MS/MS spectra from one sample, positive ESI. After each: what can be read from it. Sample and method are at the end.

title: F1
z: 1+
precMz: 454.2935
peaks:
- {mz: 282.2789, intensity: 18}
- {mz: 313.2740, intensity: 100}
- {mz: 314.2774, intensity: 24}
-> Level 3: LPE 16:0 | C21H44NO7P | [M+H]+. Branching and the place of the chain on the backbone are not determined. tR 420 s.
Peaks: 282.2789 = C18H36NO+; 313.2740 = C19H37O3+

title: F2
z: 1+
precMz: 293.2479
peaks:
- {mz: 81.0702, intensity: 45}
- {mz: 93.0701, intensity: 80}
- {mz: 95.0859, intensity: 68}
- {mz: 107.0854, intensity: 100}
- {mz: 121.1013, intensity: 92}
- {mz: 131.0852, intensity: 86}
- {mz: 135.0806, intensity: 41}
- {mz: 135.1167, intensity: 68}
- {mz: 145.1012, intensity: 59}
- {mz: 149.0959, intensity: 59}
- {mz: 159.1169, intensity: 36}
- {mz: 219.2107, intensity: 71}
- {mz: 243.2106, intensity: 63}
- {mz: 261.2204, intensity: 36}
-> Ion formula C19H33O2+; adduct and structure open. Confidence 1.00. tR 483 s.
Peaks: 81.0702 = C6H9+; 93.0701 = C7H9+; 95.0859 = C7H11+; 107.0854 = C8H11+; 121.1013 = C9H13+; 131.0852 = C10H11+; 135.0806 = C9H11O+; 135.1167 = C10H15+; 145.1012 = C11H13+; 149.0959 = C10H13O+; 159.1169 = C12H15+; 219.2107 = C16H27+; 243.2106 = C18H27+; 261.2204 = C18H29O+

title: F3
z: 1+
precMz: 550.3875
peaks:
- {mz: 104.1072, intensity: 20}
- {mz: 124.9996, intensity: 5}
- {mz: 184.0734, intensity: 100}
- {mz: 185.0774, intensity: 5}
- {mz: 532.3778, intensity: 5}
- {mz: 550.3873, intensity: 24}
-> lysophosphatidylcholine; LPC 20:1; C28H56NO7P; [M+H]+. Double-bond position and branching are not determined. tR 468 s.
Peaks: 104.1072 = C5H14NO+; 124.9996 = C2H6O4P+; 184.0734 = C5H15NO4P+; 532.3778 = C28H55NO6P+; 550.3873 = precursor

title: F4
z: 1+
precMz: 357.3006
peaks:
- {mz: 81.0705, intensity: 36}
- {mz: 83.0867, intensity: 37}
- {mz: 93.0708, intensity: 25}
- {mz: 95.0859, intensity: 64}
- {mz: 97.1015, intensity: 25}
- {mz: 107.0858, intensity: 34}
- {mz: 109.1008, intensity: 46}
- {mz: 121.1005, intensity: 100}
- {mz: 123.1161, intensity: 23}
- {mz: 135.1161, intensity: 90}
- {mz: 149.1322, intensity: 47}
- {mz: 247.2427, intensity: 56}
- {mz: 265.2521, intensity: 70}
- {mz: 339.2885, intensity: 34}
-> C21H40O4, seen as [M+H]+: MG 18:1. Belongs to monoacylglycerol. tR 519 s.
Peaks: 81.0705 = C6H9+; 95.0859 = C7H11+; 97.1015 = C7H13+; 107.0858 = C8H11+; 109.1008 = C8H13+; 121.1005 = C9H13+; 123.1161 = C9H15+; 135.1161 = C10H15+; 149.1322 = C11H17+; 247.2427 = C18H31+; 265.2521 = C18H33O+; 339.2885 = C21H39O3+

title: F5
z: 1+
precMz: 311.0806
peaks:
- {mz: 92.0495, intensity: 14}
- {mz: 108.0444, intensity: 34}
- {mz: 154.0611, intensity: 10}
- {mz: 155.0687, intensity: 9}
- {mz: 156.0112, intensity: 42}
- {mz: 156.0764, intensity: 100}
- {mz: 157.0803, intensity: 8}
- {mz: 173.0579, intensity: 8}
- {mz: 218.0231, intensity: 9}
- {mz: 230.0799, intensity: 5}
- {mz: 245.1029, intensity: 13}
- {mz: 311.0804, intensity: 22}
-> Ion formula C12H15N4O4S+; adduct and structure open. Class: Benzene and substituted derivatives. Confidence 1.00. tR 261 s.
Peaks: 92.0495 = C6H6N+; 108.0444 = C6H6NO+; 154.0611 = C6H8N3O2+; 156.0112 = C6H6NO2S+; 156.0764 = C6H10N3O2+; 218.0231 = C6H8N3O4S+; 245.1029 = C12H13N4O2+; 311.0804 = precursor

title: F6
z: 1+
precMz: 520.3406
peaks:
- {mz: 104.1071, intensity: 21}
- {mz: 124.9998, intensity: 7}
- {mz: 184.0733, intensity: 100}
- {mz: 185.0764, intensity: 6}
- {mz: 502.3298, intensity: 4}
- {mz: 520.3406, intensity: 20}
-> lysophosphatidylcholine; LPC 18:2; C26H50NO7P; [M+H]+. tR 410 s.
Peaks: 104.1071 = C5H14NO+; 124.9998 = C2H6O4P+; 184.0733 = C5H15NO4P+; 502.3298 = C26H49NO6P+; 520.3406 = precursor

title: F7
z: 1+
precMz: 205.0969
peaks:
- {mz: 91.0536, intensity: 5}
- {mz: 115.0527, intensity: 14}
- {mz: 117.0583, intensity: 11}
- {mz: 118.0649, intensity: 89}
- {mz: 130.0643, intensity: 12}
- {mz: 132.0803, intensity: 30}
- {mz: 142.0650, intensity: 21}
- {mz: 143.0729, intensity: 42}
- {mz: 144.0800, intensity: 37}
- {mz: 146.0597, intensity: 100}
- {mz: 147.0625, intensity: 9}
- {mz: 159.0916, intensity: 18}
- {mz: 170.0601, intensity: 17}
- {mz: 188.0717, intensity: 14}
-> Putatively Tryptophan (C11H12N2O2, [M+H]+): C(N)(Cc1c[nH]c2ccccc12)C(=O)O. tR 48 s.
Peaks: 91.0536 = C7H7+; 118.0649 = C8H8N+; 130.0643 = C9H8N+ indolylmethyl (quinolinium); 132.0803 = C9H10N+; 142.0650 = C10H8N+; 143.0729 = C10H9N+•; 144.0800 = C10H10N+; 146.0597 = C9H8NO+; 159.0916 = C10H11N2+ tryptophan immonium; 170.0601 = C11H8NO+

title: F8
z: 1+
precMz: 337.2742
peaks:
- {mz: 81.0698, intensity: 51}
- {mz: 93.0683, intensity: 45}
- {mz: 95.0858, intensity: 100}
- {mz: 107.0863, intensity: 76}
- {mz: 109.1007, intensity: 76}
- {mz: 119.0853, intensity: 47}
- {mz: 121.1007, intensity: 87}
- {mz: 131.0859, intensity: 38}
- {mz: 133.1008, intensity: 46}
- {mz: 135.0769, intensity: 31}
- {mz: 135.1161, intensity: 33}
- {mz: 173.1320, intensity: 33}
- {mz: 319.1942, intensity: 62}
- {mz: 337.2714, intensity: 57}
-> Ion formula C21H37O3+; adduct and structure open. Confidence 1.00. tR 492 s.
Peaks: 81.0698 = C6H9+; 95.0858 = C7H11+; 107.0863 = C8H11+; 109.1007 = C8H13+; 119.0853 = C9H11+; 121.1007 = C9H13+; 131.0859 = C10H11+; 133.1008 = C10H13+; 135.1161 = C10H15+; 173.1320 = C13H17+; 337.2714 = precursor
Chance of each structure for C21H36O3 [M+H]+: Pregnanetriol, CC(O)C1(O)CCC2C3CCC4CC(O)CCC4(C)C3CCC21C, p=0.30; COC1(OC)CCC2(C)C(CCC3C2CCC2(C)CCCC32O)C1, p=0.04; C=C1CCC2C(C)(C(=O)OC)CCCC2(C)C1CCC(C)CCO, p=0.03; not listed, p=0.63

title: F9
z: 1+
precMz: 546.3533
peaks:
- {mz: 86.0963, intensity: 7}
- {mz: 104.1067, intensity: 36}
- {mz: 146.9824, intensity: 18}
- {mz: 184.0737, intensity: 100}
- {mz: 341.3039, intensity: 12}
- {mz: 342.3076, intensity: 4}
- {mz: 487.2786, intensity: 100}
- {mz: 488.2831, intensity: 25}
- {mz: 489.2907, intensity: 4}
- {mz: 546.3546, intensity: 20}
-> Ion formula C26H54NNaO7P+; adduct and structure open. Confidence 1.00. tR 461 s.
Peaks: 86.0963 = C5H12N+; 104.1067 = C5H14NO+; 146.9824 = C2H5NaO4P+; 341.3039 = C21H41O3+; 487.2786 = C23H45NaO7P+; 546.3546 = precursor

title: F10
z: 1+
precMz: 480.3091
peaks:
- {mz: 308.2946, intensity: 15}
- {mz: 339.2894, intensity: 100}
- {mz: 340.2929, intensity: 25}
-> lysophosphatidylethanolamine; LPE 18:1; C23H46NO7P; [M+H]+. Double-bond position and branching are not determined. tR 428 s.
Peaks: 308.2946 = C20H38NO+; 339.2894 = C21H39O3+

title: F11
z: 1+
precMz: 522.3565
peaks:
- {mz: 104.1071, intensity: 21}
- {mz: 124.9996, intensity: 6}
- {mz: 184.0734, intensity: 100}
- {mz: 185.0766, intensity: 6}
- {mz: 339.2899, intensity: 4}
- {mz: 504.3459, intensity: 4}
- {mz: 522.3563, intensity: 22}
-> Level 3: LPC 18:1 | C26H52NO7P | [M+H]+. The chain is known only by its carbons and double bonds. tR 433 s.
Peaks: 104.1071 = C5H14NO+; 124.9996 = C2H6O4P+; 184.0734 = C5H15NO4P+; 339.2899 = C21H39O3+; 504.3459 = C26H51NO6P+; 522.3563 = precursor

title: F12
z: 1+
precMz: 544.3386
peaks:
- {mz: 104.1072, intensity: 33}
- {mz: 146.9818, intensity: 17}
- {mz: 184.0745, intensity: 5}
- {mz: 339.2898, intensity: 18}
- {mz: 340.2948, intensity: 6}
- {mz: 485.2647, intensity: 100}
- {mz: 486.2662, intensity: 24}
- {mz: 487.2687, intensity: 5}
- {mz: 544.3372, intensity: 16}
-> Likely formula C26H52NO7P ([M+Na]+, ion C26H52NNaO7P+). Class: Glycerophospholipids. Confidence 0.99. tR 433 s.
Peaks: 104.1072 = C5H14NO+; 146.9818 = C2H5NaO4P+; 339.2898 = C21H39O3+; 485.2647 = C23H43NaO7P+; 544.3372 = precursor

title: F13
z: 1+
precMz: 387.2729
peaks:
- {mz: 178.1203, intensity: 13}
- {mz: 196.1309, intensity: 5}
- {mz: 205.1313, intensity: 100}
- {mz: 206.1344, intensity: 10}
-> Ion formula C20H36N4NaO2+; adduct and structure open. Confidence 0.98. tR 248 s.
Peaks: 178.1203 = C9H17NNaO+; 196.1309 = C9H19NNaO2+; 205.1313 = C10H18N2NaO+

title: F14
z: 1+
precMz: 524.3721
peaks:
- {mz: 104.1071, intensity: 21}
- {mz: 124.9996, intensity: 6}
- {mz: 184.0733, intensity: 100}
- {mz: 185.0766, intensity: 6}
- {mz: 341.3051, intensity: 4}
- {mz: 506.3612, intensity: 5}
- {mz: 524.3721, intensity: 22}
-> Lipid: LPC 18:0 (C26H54NO7P, [M+H]+). tR 460 s.
Peaks: 104.1071 = C5H14NO+; 124.9996 = C2H6O4P+; 184.0733 = C5H15NO4P+; 341.3051 = C21H41O3+; 506.3612 = C26H53NO6P+; 524.3721 = precursor

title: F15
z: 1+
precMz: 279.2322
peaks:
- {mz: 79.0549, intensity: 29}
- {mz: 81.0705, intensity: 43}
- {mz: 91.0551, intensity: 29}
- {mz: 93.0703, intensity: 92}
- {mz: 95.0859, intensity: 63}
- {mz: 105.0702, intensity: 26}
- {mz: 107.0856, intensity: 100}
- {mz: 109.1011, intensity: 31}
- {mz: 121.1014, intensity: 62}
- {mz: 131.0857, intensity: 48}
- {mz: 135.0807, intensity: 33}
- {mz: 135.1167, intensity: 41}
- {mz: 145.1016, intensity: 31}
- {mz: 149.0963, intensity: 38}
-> Ion formula C18H31O2+; adduct and structure open. Confidence 1.00. tR 491 s.
Peaks: 79.0549 = C6H7+; 81.0705 = C6H9+; 91.0551 = C7H7+; 93.0703 = C7H9+; 95.0859 = C7H11+; 105.0702 = C8H9+; 107.0856 = C8H11+; 109.1011 = C8H13+; 121.1014 = C9H13+; 131.0857 = C10H11+; 135.0807 = C9H11O+; 135.1167 = C10H15+; 145.1016 = C11H13+; 149.0963 = C10H13O+

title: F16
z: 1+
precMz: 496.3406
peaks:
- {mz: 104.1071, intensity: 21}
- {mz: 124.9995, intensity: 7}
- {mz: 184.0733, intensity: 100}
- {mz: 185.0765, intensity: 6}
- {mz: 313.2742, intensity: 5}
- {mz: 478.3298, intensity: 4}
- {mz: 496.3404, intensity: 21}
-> Lipid: LPC 16:0 (C24H50NO7P, [M+H]+). The spectrum gives chain length, not branching or attachment site. tR 421 s.
Peaks: 104.1071 = C5H14NO+; 124.9995 = C2H6O4P+; 184.0733 = C5H15NO4P+; 313.2742 = C19H37O3+; 478.3298 = C24H49NO6P+; 496.3404 = precursor

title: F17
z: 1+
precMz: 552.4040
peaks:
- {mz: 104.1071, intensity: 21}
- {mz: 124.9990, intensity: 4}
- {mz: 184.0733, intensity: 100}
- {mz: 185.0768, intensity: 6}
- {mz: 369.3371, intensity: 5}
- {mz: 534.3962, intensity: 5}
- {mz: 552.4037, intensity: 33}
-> LPC 20:0, C28H58NO7P, [M+H]+; lysophosphatidylcholine by its class-specific fragments. tR 500 s.
Peaks: 104.1071 = C5H14NO+; 124.9990 = C2H6O4P+; 184.0733 = C5H15NO4P+; 369.3371 = C23H45O3+; 552.4037 = precursor

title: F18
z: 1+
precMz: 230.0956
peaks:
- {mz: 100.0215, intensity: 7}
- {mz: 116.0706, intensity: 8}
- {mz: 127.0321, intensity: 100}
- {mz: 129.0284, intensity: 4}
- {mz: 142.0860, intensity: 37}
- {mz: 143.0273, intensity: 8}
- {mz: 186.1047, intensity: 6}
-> Level 3: C9H15N3O2S | [M+H]+ | Ergothioneine or isomer | C[N+](C)(C)C(Cc1c[nH]c(=S)[nH]1)C(=O)[O-]. tR 18 s.
Peaks: 100.0215 = C4H6NS+; 127.0321 = C5H7N2S+; 143.0273 = C5H7N2OS+

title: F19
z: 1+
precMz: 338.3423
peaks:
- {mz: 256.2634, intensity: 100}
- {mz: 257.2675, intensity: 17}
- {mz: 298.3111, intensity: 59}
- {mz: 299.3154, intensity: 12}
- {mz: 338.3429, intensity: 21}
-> Ion formula C22H44NO+; adduct and structure open. Confidence 0.98. tR 577 s.
Peaks: 256.2634 = C16H34NO+; 298.3111 = C19H40NO+; 338.3429 = precursor
Chance of each structure for C22H43NO [M+H]+: N-cyclohexylhexadecanamide, CCCCCCCCCCCCCCCC(=O)NC1CCCCC1, p=0.31; not listed, p=0.69

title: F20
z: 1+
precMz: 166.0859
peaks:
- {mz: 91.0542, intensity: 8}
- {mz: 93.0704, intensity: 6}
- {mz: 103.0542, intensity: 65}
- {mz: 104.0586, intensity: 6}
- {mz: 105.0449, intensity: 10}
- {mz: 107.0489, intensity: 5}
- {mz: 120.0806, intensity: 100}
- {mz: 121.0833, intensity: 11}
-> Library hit: Phenylalanine; C9H11NO2; [M+H]+; NC(Cc1ccccc1)C(=O)O. Isomers are not excluded. Belongs to Carboxylic acids and derivatives. tR 29 s.
Peaks: 91.0542 = C7H7+ benzyl/tropylium; 93.0704 = C7H9+; 103.0542 = C8H7+; 107.0489 = C7H7O+; 120.0806 = C8H10N+ phenylalanine immonium

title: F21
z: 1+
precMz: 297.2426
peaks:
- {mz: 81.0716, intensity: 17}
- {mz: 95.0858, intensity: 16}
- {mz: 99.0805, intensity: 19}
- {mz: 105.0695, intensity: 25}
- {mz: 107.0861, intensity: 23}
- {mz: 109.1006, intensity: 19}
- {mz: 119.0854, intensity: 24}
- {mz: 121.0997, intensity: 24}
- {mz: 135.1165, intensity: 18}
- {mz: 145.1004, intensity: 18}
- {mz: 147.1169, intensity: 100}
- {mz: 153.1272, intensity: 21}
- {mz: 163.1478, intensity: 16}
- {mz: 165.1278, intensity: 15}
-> Likely formula C18H32O3 ([M+H]+, ion C18H33O3+). Confidence 0.80. tR 452 s.
Peaks: 95.0858 = C7H11+; 99.0805 = C6H11O+; 105.0695 = C8H9+; 107.0861 = C8H11+; 109.1006 = C8H13+; 119.0854 = C9H11+; 135.1165 = C10H15+; 145.1004 = C11H13+; 147.1169 = C11H15+; 153.1272 = C10H17O+; 163.1478 = C12H19+; 165.1278 = C11H17O+

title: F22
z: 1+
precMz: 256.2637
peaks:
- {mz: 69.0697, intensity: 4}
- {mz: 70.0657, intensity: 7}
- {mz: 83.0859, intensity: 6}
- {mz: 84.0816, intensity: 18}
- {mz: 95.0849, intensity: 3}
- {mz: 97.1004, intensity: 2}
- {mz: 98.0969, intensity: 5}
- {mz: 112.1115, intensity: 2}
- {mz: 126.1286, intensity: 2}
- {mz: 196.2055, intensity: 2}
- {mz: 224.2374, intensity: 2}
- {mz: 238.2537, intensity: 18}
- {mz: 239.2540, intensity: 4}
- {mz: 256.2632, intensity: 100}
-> Likely formula C16H33NO ([M+H]+, ion C16H34NO+). Confidence 0.97. tR 551 s.
Peaks: 69.0697 = C5H9+; 70.0657 = C4H8N+; 83.0859 = C6H11+; 84.0816 = C5H10N+; 95.0849 = C7H11+; 97.1004 = C7H13+; 98.0969 = C6H12N+; 112.1115 = C7H14N+; 126.1286 = C8H16N+; 196.2055 = C13H26N+; 224.2374 = C15H30N+; 238.2537 = C16H32N+; 256.2632 = precursor

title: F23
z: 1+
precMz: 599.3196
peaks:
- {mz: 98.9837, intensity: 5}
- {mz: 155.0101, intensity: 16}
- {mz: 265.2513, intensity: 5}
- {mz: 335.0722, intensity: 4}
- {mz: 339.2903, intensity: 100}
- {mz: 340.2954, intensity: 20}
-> Likely formula C27H51O12P ([M+H]+, ion C27H52O12P+). Class: Glycerophospholipids. Confidence 0.99. tR 421 s.
Peaks: 98.9837 = H4O4P+; 155.0101 = C3H8O5P+; 335.0722 = C9H20O11P+; 339.2903 = C21H39O3+

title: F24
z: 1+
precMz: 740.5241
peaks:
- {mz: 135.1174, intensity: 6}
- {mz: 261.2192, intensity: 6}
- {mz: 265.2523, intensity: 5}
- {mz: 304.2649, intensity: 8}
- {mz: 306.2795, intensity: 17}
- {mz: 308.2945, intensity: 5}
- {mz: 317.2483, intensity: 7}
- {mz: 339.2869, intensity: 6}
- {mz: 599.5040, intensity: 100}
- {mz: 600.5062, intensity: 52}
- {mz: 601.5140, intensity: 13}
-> Lipid: PE 36:4 (C41H74NO8P, [M+H]+). tR 575 s.
Peaks: 135.1174 = C10H15+; 265.2523 = C18H33O+; 306.2795 = C20H36NO+; 308.2945 = C20H38NO+; 317.2483 = C21H33O2+; 599.5040 = C39H67O4+

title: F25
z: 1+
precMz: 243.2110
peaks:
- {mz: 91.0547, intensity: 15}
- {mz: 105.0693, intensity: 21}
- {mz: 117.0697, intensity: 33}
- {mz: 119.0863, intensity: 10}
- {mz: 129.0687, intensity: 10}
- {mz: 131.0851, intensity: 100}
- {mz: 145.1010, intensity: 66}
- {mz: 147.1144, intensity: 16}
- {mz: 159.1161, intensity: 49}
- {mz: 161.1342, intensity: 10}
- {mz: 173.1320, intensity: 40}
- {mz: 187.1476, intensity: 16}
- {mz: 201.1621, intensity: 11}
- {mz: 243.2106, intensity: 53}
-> Ion formula C18H27+; adduct and structure open. Confidence 1.00. tR 484 s.
Peaks: 91.0547 = C7H7+; 105.0693 = C8H9+; 117.0697 = C9H9+; 119.0863 = C9H11+; 131.0851 = C10H11+; 145.1010 = C11H13+; 159.1161 = C12H15+; 173.1320 = C13H17+; 187.1476 = C14H19+; 243.2106 = precursor
Chance of each structure for C18H28O [M+H-H2O]+: CCC=CCC=CCC=CC=CC(O)CC=CCC (in silico), p=0.04; CCC=CCC=CC=CC(O)CC=CCC=CCC (in silico), p=0.03; CCC=CCC=CCC=CCC=CC=CC(O)CC (in silico), p=0.03; not listed, p=0.90

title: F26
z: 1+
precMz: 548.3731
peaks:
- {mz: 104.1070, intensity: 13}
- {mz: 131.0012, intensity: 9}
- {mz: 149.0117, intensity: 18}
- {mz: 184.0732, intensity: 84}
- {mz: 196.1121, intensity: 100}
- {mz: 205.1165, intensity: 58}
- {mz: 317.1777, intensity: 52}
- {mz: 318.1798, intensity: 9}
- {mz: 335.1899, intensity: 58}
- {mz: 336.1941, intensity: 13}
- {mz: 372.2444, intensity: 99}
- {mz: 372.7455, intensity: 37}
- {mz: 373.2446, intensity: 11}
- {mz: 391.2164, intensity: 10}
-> lysophosphatidylcholine; LPC 20:2; C28H54NO7P; [M+H]+. tR 472 s.
Peaks: 104.1070 = C5H14NO+; 184.0732 = C5H15NO4P+; 196.1121 = C14H14N+

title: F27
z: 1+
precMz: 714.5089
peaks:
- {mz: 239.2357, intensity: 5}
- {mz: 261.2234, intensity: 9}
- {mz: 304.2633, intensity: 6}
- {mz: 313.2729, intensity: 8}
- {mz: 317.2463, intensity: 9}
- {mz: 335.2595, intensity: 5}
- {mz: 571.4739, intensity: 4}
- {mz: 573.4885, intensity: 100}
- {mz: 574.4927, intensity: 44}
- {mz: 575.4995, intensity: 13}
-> PE 34:3, C39H72NO8P, [M+H]+; phosphatidylethanolamine by its class-specific fragments. tR 570 s.
Peaks: 304.2633 = C20H34NO+; 313.2729 = C19H37O3+; 317.2463 = C21H33O2+; 571.4739 = C37H63O4+; 573.4885 = C37H65O4+

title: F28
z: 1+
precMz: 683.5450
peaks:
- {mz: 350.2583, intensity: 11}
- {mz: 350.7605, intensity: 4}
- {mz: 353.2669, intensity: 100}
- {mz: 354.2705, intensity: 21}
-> Ion formula C38H76NaO8+; adduct and structure open. Confidence 0.99. tR 510 s.

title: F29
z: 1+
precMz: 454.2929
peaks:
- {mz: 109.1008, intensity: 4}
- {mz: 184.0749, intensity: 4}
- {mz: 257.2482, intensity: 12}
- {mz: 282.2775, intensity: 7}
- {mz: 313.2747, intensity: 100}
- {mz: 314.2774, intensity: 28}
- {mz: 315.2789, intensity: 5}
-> lysophosphatidylethanolamine; LPE 16:0; C21H44NO7P; [M+H]+. Branching and the place of the chain on the backbone are not determined. tR 413 s.
Peaks: 109.1008 = C8H13+; 257.2482 = C16H33O2+; 313.2747 = C19H37O3+

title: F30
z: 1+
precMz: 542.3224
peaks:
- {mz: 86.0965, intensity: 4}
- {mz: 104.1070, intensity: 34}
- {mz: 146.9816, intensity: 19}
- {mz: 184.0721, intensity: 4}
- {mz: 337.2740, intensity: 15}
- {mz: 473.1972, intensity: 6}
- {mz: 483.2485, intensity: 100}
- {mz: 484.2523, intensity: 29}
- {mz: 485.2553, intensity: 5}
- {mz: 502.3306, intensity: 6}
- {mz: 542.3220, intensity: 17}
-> Likely formula C26H50NO7P ([M+Na]+, ion C26H50NNaO7P+). Class: Glycerophospholipids. Confidence 0.99. tR 410 s.
Peaks: 86.0965 = C5H12N+; 104.1070 = C5H14NO+; 146.9816 = C2H5NaO4P+; 337.2740 = C21H37O3+; 483.2485 = C23H41NaO7P+; 502.3306 = C26H49NO6P+; 542.3220 = precursor

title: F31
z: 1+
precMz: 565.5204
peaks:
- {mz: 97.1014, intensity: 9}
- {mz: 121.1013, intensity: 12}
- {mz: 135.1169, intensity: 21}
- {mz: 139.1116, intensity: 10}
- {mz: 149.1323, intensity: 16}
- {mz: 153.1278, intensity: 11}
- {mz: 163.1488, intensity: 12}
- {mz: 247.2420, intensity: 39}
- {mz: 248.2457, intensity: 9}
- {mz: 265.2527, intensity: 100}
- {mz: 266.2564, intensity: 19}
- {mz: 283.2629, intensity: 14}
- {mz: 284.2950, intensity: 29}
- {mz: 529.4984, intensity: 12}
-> Ion formula C36H69O4+; adduct and structure open. Class: Fatty Acyls. Confidence 1.00. tR 542 s.
Peaks: 97.1014 = C7H13+; 121.1013 = C9H13+; 135.1169 = C10H15+; 139.1116 = C9H15O+; 149.1323 = C11H17+; 153.1278 = C10H17O+; 163.1488 = C12H19+; 247.2420 = C18H31+; 265.2527 = C18H33O+; 283.2629 = C18H35O2+; 529.4984 = C36H65O2+

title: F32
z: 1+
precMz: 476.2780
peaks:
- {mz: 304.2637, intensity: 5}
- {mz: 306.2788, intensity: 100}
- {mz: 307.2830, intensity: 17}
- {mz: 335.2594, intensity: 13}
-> Likely formula C23H42NO7P ([M+H]+, ion C23H43NO7P+). Class: Glycerophospholipids. Confidence 0.96. tR 394 s.
Peaks: 304.2637 = C20H34NO+; 306.2788 = C20H36NO+; 335.2594 = C21H35O3+

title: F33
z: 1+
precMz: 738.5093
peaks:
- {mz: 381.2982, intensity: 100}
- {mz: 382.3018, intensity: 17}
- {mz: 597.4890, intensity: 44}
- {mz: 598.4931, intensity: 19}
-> Lipid: PE 36:5 (C41H72NO8P, [M+H]+). tR 549 s.
Peaks: 381.2982 = C23H41O4+; 597.4890 = C39H65O4+

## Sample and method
Source given for the study: food metagenome
Mass spectrometer: maXis
Extract: ethanol-water
Method: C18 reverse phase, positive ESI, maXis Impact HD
Material: food
Title: GFOP - Food - Plate1-26;28
